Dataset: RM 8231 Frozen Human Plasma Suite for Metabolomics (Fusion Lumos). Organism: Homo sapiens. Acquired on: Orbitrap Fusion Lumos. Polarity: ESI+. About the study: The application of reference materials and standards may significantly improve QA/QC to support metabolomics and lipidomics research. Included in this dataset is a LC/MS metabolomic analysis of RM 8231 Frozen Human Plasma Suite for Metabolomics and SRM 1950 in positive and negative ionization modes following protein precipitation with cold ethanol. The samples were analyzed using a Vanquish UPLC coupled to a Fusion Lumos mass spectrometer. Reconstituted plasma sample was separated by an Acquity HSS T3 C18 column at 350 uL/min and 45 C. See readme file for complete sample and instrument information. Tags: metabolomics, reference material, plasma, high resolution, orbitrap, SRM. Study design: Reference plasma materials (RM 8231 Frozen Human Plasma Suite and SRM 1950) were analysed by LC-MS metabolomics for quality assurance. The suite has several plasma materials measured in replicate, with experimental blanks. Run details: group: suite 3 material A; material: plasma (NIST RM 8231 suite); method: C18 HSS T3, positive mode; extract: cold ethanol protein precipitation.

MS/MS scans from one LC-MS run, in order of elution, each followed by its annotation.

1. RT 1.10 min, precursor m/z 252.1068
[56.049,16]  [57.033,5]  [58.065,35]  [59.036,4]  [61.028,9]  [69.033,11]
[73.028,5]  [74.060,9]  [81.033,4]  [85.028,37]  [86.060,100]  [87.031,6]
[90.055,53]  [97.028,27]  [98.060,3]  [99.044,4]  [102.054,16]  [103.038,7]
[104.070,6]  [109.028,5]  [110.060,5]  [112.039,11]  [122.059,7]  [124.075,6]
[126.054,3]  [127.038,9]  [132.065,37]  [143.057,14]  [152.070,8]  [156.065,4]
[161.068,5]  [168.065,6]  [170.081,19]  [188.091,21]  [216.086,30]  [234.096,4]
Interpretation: The ion is C9H18NO7+. (p = 1.00).
Assigned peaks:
56.049 C3H6N+
57.033 C3H5O+
58.065 C3H8N+
61.028 C2H5O2+
69.033 C4H5O+
73.028 C3H5O2+
74.060 C3H8NO+
81.033 C5H5O+
85.028 C4H5O2+
86.060 C4H8NO+
90.055 C3H8NO2+
97.028 C5H5O2+
102.054 C4H8NO2+
103.038 C4H7O3+
104.070 C4H10NO2+
109.028 C6H5O2+
110.060 C6H8NO+
112.039 C5H6NO2+
122.059 C7H8NO+
124.075 C7H10NO+
127.038 C6H7O3+
132.065 C5H10NO3+
152.070 C8H10NO2+
156.065 C7H10NO3+ loss of C2H8O4
168.065 C8H10NO3+ loss of CH8O4
170.081 C8H12NO3+ loss of CH6O4
188.091 C8H14NO4+ loss of CH2O2 + H2O
216.086 C9H14NO5+ loss of 2 H2O
234.096 C9H16NO6+ loss of H2O

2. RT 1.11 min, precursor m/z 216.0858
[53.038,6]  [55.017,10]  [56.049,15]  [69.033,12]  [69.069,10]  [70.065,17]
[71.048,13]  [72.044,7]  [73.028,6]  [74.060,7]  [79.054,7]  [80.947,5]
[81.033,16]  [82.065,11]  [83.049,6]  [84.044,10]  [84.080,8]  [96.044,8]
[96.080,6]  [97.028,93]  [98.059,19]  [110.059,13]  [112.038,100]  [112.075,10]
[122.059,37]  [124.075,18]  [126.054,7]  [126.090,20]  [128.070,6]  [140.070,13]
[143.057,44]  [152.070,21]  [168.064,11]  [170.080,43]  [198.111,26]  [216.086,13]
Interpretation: The ion is C9H14NO5+. (p = 0.98).
Assigned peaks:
53.038 C4H5+
55.017 C3H3O+
56.049 C3H6N+
69.033 C4H5O+
69.069 C5H9+
70.065 C4H8N+
71.048 C4H7O+
72.044 C3H6NO+
73.028 C3H5O2+
74.060 C3H8NO+
79.054 C6H7+
81.033 C5H5O+
82.065 C5H8N+
83.049 C5H7O+
84.044 C4H6NO+
84.080 C5H10N+
96.044 C5H6NO+
96.080 C6H10N+
97.028 C5H5O2+
98.059 C5H8NO+
110.059 C6H8NO+
112.038 C5H6NO2+
112.075 C6H10NO+
122.059 C7H8NO+ loss of C2H6O4
124.075 C7H10NO+ loss of C2H4O4
126.054 C6H8NO2+ loss of C3H6O3
126.090 C7H12NO+ loss of C2H2O4
128.070 C6H10NO2+ loss of C3H4O3
140.070 C7H10NO2+ loss of C2H4O3
152.070 C8H10NO2+ loss of CH2O2 + H2O
168.064 C8H10NO3+ loss of CH4O2
170.080 C8H12NO3+ loss of CH2O2
216.086 precursor

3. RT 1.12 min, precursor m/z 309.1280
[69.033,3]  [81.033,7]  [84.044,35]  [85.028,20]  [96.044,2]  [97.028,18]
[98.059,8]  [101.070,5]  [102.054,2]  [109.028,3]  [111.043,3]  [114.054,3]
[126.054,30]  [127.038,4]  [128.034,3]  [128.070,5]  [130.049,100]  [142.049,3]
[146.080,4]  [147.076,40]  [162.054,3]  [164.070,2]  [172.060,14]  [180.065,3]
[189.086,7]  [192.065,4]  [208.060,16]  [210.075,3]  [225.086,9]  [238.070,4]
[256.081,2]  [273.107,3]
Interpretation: Likely formula C11H20N2O8 ([M+H]+, ion C11H21N2O8+). Class: Carboxylic acids and derivatives. (p = 0.98).
Assigned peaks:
81.033 C5H5O+
84.044 C4H6NO+
85.028 C4H5O2+
97.028 C5H5O2+
98.059 C5H8NO+
101.070 C4H9N2O+
126.054 C6H8NO2+
128.070 C6H10NO2+
130.049 C5H8NO3+
146.080 C6H12NO3+
147.076 C5H11N2O3+
172.060 C7H10NO4+
189.086 C7H13N2O4+
208.060 C10H10NO4+
225.086 C10H13N2O4+ loss of CH8O4
Candidates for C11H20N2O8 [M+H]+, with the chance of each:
NC(=O)CCC(NCC1(O)OCC(O)C(O)C1O)C(=O)O (12%)
NC(=O)CCC(NCC(=O)C(O)C(O)C(O)CO)C(=O)O (10%)
NC(=O)CCC(NC(C=O)C(O)C(O)C(O)CO)C(=O)O (in silico) (9%)
NC(=O)CCC(NC1OC(CO)C(O)C(O)C1O)C(=O)O (5%)
other (64%)

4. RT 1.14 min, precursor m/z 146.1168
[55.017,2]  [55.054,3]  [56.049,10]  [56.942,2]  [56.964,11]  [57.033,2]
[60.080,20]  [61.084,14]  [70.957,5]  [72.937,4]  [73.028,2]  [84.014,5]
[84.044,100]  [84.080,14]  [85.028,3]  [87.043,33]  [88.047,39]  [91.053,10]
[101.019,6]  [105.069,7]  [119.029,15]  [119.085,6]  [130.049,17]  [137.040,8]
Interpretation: The ion is C7H16NO2+. (p = 1.00).
Assigned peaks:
56.049 C3H6N+ loss of C4H10O2
60.080 C3H10N+ loss of C4H6O2
84.044 C4H6NO+ loss of C3H10O
84.080 C5H10N+ loss of C2H6O2
87.043 C4H7O2+ loss of C3H9N
Candidates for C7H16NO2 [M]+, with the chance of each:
Acetylcholine, CC(=O)OCC[N+](C)(C)C (6%)
Deoxycarnitine, C[N+](C)(C)CCCC(=O)O (4%)
2-formyloxypropyl(trimethyl)azanium, CC(C[N+](C)(C)C)OC=O (3%)
other (87%)

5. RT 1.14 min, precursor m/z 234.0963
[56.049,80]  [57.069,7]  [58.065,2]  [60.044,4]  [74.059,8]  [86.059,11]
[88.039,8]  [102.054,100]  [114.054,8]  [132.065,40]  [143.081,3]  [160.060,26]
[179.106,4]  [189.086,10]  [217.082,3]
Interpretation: Likely formula C9H15NO6 ([M+H]+, ion C9H16NO6+). Class: Carboxylic acids and derivatives. (p = 0.84).
Assigned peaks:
56.049 C3H6N+
57.069 C4H9+
74.059 C3H8NO+
86.059 C4H8NO+
88.039 C3H6NO2+
102.054 C4H8NO2+
114.054 C5H8NO2+
132.065 C5H10NO3+
160.060 C6H10NO4+ loss of C3H6O2

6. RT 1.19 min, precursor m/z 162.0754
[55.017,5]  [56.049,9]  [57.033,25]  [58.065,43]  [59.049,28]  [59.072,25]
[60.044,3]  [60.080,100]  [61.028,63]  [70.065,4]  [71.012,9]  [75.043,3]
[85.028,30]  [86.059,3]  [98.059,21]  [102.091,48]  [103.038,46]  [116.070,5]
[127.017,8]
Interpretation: The ion is C6H12NO4+. (p = 1.00).
Assigned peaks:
55.017 C3H3O+
56.049 C3H6N+
57.033 C3H5O+
58.065 C3H8N+
59.049 C3H7O+
60.080 C3H10N+
61.028 C2H5O2+
70.065 C4H8N+ loss of C2H4O4
71.012 C3H3O2+ loss of C3H9NO2
85.028 C4H5O2+ loss of C2H7NO2
98.059 C5H8NO+ loss of CH2O2 + H2O
103.038 C4H7O3+ loss of C2H5NO
116.070 C5H10NO2+ loss of CH2O2

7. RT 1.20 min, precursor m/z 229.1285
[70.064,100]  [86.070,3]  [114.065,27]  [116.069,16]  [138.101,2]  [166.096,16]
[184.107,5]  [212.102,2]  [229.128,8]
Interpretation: [M+H]+ of C9H16N4O3. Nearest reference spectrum N(delta)-(5-Methyl-4-oxo-2-imidazolin-2-yl)ornithine, CC1N=C(NCCCC(N)C(=O)O)NC1=O; the fit is partial, so an isomer is as likely. Ambiguous: Cc1[nH]c(NCCCC(N)C(=O)O)nc1O fits too.
Assigned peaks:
70.064 C4H8N+
86.070 C3H8N3+
114.065 C4H8N3O+
116.069 C5H10NO2+
166.096 C8H12N3O+ loss of CH5NO2
184.107 C8H14N3O2+ loss of CH3NO
212.102 C9H14N3O3+ loss of NH3
229.128 precursor

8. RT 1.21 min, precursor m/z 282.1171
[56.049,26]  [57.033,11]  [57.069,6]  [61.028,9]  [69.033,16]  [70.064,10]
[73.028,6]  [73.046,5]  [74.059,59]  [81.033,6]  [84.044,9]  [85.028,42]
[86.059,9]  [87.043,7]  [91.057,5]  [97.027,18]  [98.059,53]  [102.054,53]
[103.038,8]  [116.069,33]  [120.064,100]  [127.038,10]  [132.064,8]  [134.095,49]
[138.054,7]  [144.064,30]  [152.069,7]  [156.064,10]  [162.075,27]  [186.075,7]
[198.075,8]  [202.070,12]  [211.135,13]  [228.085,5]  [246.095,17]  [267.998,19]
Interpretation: The ion is C10H20NO8+. (p = 0.99).
Assigned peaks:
56.049 C3H6N+
57.033 C3H5O+
57.069 C4H9+
61.028 C2H5O2+
69.033 C4H5O+
70.064 C4H8N+
73.028 C3H5O2+
74.059 C3H8NO+
81.033 C5H5O+
84.044 C4H6NO+
85.028 C4H5O2+
86.059 C4H8NO+
87.043 C4H7O2+
97.027 C5H5O2+
98.059 C5H8NO+
102.054 C4H8NO2+
103.038 C4H7O3+
116.069 C5H10NO2+
120.064 C4H10NO3+
127.038 C6H7O3+
132.064 C5H10NO3+
134.095 C9H12N+
138.054 C7H8NO2+
144.064 C6H10NO3+
152.069 C8H10NO2+
156.064 C7H10NO3+
162.075 C6H12NO4+
186.075 C8H12NO4+ loss of C2H8O4
198.075 C9H12NO4+ loss of CH8O4
202.070 C8H12NO5+ loss of C2H8O3
228.085 C10H14NO5+ loss of 3 H2O
246.095 C10H16NO6+ loss of 2 H2O

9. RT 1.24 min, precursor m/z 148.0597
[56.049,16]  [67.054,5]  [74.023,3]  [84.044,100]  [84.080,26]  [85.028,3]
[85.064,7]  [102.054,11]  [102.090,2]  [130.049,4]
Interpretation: Level 3: C5H9NO4 | [M+H]+ | glutamic acid or isomer | NC(CCC(=O)O)C(=O)O.
Assigned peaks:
56.049 C3H6N+ loss of C2H4O4
84.044 C4H6NO+ loss of CH2O2 + H2O
85.028 C4H5O2+ loss of CH5NO2
102.054 C4H8NO2+ loss of CH2O2
130.049 C5H8NO3+ loss of H2O

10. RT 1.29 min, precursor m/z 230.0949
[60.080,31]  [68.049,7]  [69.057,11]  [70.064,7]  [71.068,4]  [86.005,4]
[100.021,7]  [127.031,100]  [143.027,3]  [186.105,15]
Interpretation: C9H15N3O2S, seen as [M+H]+. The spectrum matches Ergothioneine, C[N+](C)(C)C(Cc1cnc([S-])[nH]1)C(=O)O (MSI level 2).
Assigned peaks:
60.080 C3H10N+ protonated trimethylamine
68.049 C4H6N+
86.005 C3H4NS+
100.021 C4H6NS+
127.031 C5H7N2S+
143.027 C5H7N2OS+ loss of C4H9NO
186.105 C8H16N3S+ loss of CO2

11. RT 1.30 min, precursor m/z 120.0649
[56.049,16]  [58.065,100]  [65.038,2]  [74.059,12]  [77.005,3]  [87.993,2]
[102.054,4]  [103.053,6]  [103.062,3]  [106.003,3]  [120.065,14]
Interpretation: The ion is C4H10NO3+. Class: Carboxylic acids and derivatives. (p = 1.00).
Assigned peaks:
56.049 C3H6N+ loss of CH2O2 + H2O
58.065 C3H8N+ loss of CH2O3
74.059 C3H8NO+ loss of CH2O2
120.065 precursor
Candidates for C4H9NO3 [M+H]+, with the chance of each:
2-hydroxy-N,N-dimethyl-2-oxoethanamine oxide, C[N+](C)([O-])CC(=O)O (in silico) (7%)
2-[hydroxy(methyl)amino]propanoic acid, CC(C(=O)O)N(C)O (in silico) (4%)
other (89%)

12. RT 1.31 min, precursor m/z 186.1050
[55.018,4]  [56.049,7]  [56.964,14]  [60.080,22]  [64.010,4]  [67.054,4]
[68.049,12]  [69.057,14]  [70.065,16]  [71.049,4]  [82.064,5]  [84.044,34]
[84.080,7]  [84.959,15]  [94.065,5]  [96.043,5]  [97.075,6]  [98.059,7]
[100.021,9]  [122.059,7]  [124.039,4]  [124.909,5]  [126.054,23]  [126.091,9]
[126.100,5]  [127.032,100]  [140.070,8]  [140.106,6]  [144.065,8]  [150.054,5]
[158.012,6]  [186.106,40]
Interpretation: The ion is C8H16N3S+. Possibly formed in the source. (p = 0.94).
Assigned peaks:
56.049 C3H6N+
60.080 C3H10N+
68.049 C4H6N+
70.065 C4H8N+
82.064 C5H8N+
84.080 C5H10N+
94.065 C6H8N+ loss of C2H8N2S
97.075 C5H9N2+ loss of C3H7NS
100.021 C4H6NS+ loss of C4H10N2
127.032 C5H7N2S+ loss of C3H9N
186.106 precursor

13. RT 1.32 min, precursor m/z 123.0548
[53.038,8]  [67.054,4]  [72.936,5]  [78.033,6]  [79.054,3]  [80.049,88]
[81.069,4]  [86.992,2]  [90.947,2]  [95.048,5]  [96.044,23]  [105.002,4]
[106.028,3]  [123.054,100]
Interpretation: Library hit: Nicotinamide; C6H6N2O; [M+H]+; NC(=O)c1cccnc1. Compound class: Pyridines and derivatives.
Assigned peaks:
53.038 C4H5+ loss of C2H2N2O
78.033 C5H4N+ loss of CH3NO
80.049 C5H6N+ loss of HNCO
96.044 C5H6NO+ loss of HCN
106.028 C6H4NO+ loss of NH3
123.054 precursor

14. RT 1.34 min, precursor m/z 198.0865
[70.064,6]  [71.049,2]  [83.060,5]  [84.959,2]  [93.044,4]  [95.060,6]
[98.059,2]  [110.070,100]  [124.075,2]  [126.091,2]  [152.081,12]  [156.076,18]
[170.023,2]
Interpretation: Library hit: N-Acetylhistidine; C8H11N3O3; [M+H]+; N(C(C)=O)C(Cc1cnc[nH]1)C(=O)O.
Assigned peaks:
83.060 C4H7N2+
93.044 C5H5N2+
95.060 C5H7N2+
110.070 C5H8N3+ histidine immonium
152.081 C7H10N3O+ loss of CH2O2
156.076 C6H10N3O2+ loss of C2H2O

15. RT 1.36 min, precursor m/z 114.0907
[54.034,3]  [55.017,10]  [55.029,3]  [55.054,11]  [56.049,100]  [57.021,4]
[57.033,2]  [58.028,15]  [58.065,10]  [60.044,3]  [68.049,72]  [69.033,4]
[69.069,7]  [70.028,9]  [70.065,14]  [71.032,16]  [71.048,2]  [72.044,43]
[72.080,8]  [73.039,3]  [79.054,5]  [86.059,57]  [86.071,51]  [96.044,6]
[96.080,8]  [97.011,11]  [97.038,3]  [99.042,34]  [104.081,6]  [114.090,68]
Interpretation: The ion is C6H12NO+. (p = 1.00).
Assigned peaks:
55.017 C3H3O+ loss of C3H9N
55.054 C4H7+ loss of C2H5NO
56.049 C3H6N+ loss of C3H6O
58.028 C2H4NO+ loss of C4H8
58.065 C3H8N+ loss of C3H4O
68.049 C4H6N+ loss of C2H6O
69.069 C5H9+ loss of CH3NO
70.028 C3H4NO+ loss of C3H8
70.065 C4H8N+ loss of C2H4O
72.044 C3H6NO+ loss of C3H6
72.080 C4H10N+ loss of C2H2O
79.054 C6H7+ loss of H2O + NH3
86.059 C4H8NO+ loss of C2H4
96.080 C6H10N+ loss of H2O
114.090 precursor
Candidates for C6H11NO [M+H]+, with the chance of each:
Caprolactam, OC1=NCCCCC1 (32%)
2-imino-4-methylpentanal, CC(C)CC(=N)C=O (5%)
2-iminohexanal, CCCCC(=N)C=O (5%)
other (58%)

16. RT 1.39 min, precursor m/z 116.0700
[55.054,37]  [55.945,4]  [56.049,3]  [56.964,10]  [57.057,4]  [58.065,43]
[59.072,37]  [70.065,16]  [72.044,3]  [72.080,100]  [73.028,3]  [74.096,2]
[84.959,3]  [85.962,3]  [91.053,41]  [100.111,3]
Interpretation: The ion is C5H10NO2+. (p = 0.93).
Assigned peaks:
55.054 C4H7+ loss of CH3NO2
58.065 C3H8N+ loss of C2H2O2
70.065 C4H8N+ loss of CH2O2
72.080 C4H10N+ loss of CO2
Candidates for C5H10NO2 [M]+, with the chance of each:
C[N+](C)(C)C(=O)C=O (in silico) (13%)
C[N+]1(C)CC1C(=O)O (in silico) (5%)
C[N+](C)(C)C1OC1=O (in silico) (4%)
3,3-dimethyl-1,3-oxazolidin-3-ium-2-one, C[N+]1(C)CCOC1=O (4%)
other (74%)

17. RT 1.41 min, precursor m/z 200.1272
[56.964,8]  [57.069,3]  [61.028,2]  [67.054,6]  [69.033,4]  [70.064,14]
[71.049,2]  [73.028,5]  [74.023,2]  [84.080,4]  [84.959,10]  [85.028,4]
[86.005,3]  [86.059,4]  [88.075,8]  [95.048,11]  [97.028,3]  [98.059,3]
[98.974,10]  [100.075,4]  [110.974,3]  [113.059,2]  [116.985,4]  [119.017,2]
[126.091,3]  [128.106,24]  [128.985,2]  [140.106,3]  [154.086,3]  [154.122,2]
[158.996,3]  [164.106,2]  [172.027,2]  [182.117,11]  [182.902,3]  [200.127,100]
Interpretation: The ion is C10H18NO3+. (p = 0.99).
Assigned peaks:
57.069 C4H9+
61.028 C2H5O2+
67.054 C5H7+
69.033 C4H5O+
70.064 C4H8N+
71.049 C4H7O+
73.028 C3H5O2+
74.023 C2H4NO2+
84.080 C5H10N+
85.028 C4H5O2+
86.059 C4H8NO+
88.075 C4H10NO+
95.048 C6H7O+
97.028 C5H5O2+
98.059 C5H8NO+
100.075 C5H10NO+
113.059 C6H9O2+ loss of C4H9NO
126.091 C7H12NO+ loss of C3H6O2
128.106 C7H14NO+ loss of C3H4O2
140.106 C8H14NO+ loss of C2H4O2
154.086 C8H12NO2+ loss of C2H6O
154.122 C9H16NO+ loss of CH2O2
164.106 C10H14NO+ loss of 2 H2O
182.117 C10H16NO2+ loss of H2O
200.127 precursor

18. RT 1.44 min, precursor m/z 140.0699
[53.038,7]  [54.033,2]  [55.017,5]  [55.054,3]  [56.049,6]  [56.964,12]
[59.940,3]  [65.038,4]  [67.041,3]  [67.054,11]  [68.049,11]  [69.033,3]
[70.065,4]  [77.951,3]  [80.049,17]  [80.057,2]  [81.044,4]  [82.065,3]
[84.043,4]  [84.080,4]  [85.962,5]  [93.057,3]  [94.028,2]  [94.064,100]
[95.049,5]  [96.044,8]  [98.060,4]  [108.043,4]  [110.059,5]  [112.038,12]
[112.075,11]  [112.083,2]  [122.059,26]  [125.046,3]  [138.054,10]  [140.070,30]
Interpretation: The ion is C7H10NO2+. (p = 1.00).
Assigned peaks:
53.038 C4H5+ loss of C3H5NO2
55.017 C3H3O+ loss of C4H7NO
56.049 C3H6N+ loss of C4H4O2
67.054 C5H7+ loss of C2H3NO2
68.049 C4H6N+ loss of C3H4O2
70.065 C4H8N+ loss of C3H2O2
80.049 C5H6N+ loss of C2H4O2
84.043 C4H6NO+ loss of C3H4O
84.080 C5H10N+ loss of C2O2
94.064 C6H8N+ loss of CH2O2
95.049 C6H7O+ loss of CH3NO
96.044 C5H6NO+ loss of C2H4O
98.060 C5H8NO+ loss of C2H2O
108.043 C6H6NO+ loss of CH4O
110.059 C6H8NO+ loss of CH2O
112.038 C5H6NO2+ loss of C2H4
112.075 C6H10NO+ loss of CO
122.059 C7H8NO+ loss of H2O
140.070 precursor
